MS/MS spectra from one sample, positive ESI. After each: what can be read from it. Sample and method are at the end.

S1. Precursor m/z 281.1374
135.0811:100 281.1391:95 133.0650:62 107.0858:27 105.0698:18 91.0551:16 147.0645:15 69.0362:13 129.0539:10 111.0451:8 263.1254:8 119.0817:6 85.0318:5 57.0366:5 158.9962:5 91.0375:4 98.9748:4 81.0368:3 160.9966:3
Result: Composition C15H21O5+; not identified further. Confidence 0.99. Retention 0.7 min.
Fragment ions: 91.0551 C7H7+ | 105.0698 C8H9+ | 107.0858 C8H11+ | 111.0451 C6H7O2+ | 133.0650 C9H9O+ | 135.0811 C9H11O+ | 281.1391 C15H21O5+ precursor

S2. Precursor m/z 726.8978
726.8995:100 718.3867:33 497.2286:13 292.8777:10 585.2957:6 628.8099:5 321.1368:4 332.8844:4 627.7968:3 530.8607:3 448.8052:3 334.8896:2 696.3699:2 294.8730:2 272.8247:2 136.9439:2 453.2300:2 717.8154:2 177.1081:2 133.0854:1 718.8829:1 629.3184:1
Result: No confident match or formula. Retention 0.4 min.

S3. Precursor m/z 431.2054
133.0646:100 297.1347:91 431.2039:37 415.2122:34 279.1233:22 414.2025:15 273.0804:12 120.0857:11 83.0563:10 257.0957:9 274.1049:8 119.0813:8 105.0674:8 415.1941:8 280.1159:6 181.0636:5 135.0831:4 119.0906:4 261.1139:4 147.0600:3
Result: C24H31O7+; most likely C24H30O7 as [M+H]+. No structure assigned. Confidence 0.95. Retention 0.6 min.
Fragment ions: 133.0646 C9H9O+ | 261.1139 C15H17O4+ | 279.1233 C15H19O5+ | 297.1347 C15H21O6+ | 414.2025 C24H30O6+• | 431.2039 C24H31O7+ precursor

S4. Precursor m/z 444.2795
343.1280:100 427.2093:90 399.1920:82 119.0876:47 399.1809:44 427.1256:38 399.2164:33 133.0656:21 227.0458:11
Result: No annotation. Retention 0.9 min.

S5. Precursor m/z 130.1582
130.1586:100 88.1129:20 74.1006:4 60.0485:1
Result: Composition C8H20N+; not identified further. Class: Organonitrogen compounds. Confidence 1.00. Retention 0.1 min.
Fragment ions: 88.1129 C5H14N+ (C3H6 lost) | 130.1586 C8H20N+ precursor

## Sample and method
Sample metadata: method: positive ion mode; run type: pooled QC
Project: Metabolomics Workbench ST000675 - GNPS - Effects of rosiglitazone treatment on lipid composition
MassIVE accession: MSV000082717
